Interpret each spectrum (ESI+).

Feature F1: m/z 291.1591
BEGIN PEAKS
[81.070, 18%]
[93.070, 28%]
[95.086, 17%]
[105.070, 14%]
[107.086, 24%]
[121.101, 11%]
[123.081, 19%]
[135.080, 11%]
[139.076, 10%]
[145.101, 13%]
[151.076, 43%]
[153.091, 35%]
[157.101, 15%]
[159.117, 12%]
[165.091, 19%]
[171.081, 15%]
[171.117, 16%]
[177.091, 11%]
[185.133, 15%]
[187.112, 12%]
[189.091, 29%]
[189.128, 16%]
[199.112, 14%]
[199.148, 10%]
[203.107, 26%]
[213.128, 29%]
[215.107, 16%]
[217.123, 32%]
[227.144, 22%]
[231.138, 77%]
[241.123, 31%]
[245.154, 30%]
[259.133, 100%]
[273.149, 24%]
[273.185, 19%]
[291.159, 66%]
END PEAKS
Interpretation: Fragment formulas: 259.133 C16H19O3+, 241.123 C16H17O2+, 231.138 C15H19O2+, 217.123 C14H17O2+, 153.091 C9H13O2+, 151.076 C9H11O2+. The ion is C17H23O4+. (p = 0.97). Retention time: 8.7 min.

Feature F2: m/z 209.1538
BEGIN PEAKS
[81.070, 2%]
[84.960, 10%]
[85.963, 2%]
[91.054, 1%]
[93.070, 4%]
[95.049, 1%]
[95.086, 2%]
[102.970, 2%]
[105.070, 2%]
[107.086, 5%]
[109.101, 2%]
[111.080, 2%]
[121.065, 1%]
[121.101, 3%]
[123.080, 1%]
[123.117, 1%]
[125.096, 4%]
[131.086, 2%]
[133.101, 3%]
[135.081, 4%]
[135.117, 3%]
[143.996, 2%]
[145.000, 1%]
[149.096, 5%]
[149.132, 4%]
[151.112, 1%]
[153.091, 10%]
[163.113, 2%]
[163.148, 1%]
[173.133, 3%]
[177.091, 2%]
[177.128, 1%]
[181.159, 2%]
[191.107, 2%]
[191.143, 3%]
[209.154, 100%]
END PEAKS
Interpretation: Main product ions: 153.091 C9H13O2+, 107.086 C8H11+. The ion is C13H21O2+. (p = 1.00). Retention time: 8.8 min.

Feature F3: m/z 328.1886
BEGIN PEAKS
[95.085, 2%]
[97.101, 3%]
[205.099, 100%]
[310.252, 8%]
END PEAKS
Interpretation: No annotation. Retention time: 8.6 min.

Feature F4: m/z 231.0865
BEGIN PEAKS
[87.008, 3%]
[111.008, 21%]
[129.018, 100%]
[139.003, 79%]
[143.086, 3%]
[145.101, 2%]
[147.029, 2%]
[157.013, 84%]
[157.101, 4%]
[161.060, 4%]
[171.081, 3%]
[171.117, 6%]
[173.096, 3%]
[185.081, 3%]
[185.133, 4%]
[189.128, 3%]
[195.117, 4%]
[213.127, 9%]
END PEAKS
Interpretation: Fragment formulas: 157.013 C6H5O5+, 129.018 C5H5O4+, 111.008 C5H3O3+. The ion is C10H15O6+. Class: Carboxylic acids and derivatives. (p = 1.00). Retention time: 8.6 min.

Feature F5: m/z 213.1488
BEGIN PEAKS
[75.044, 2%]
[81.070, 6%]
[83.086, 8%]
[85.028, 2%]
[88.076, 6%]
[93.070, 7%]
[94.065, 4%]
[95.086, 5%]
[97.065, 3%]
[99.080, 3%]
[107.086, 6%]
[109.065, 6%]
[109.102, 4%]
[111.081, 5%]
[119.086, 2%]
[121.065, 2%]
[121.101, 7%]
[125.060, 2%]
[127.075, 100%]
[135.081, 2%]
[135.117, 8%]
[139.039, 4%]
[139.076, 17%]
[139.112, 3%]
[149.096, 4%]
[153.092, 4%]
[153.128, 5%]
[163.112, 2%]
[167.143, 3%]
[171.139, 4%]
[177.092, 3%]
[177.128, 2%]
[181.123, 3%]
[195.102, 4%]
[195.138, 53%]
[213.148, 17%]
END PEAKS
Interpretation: Assigned ions: 195.138 C12H19O2+, 127.075 C7H11O2+. The ion is C12H21O3+. (p = 1.00). Retention time: 8.7 min.

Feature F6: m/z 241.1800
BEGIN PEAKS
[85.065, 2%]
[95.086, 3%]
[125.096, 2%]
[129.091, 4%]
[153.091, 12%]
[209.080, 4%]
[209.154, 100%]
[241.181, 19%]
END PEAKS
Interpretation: Peaks explained: 209.154 C13H21O2+, 153.091 C9H13O2+, 129.091 C7H13O2+. The ion is C14H25O3+. (p = 1.00). Retention time: 8.7 min.

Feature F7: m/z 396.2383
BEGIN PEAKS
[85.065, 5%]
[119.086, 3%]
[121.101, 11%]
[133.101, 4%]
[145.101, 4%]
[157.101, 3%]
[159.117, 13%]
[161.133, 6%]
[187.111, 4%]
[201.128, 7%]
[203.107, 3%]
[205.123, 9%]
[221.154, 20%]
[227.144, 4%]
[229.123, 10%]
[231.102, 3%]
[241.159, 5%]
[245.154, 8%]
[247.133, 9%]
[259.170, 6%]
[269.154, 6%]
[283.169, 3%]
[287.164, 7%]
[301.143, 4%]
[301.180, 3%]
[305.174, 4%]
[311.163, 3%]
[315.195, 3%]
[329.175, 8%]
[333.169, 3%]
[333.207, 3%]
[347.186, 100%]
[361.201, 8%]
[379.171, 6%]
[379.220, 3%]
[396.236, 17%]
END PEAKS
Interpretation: Fragment formulas: 347.186 C20H27O5+, 221.154 C14H21O2+. C21H34NO6+; most likely C21H30O6 as [M+NH4]+. No structure assigned. (p = 0.99). Retention time: 8.6 min.

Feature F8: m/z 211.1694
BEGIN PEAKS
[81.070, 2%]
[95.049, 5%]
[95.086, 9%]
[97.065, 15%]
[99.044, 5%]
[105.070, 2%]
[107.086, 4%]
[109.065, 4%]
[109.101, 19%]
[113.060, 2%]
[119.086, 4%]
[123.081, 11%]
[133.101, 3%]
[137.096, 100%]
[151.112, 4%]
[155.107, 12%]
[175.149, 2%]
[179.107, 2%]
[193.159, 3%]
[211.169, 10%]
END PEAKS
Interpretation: Assigned ions: 137.096 C9H13O+, 109.101 C8H13+. The ion is C13H23O2+. (p = 1.00). Retention time: 8.5 min.

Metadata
Species named by the depositors: Coral reef
Sample metadata: material: seawater exudate (dissolved organic matter); setting: coral reef, Mo'orea (mesocosm incubation)
Data set: IIN - Coral Reef Metabolites Moorea
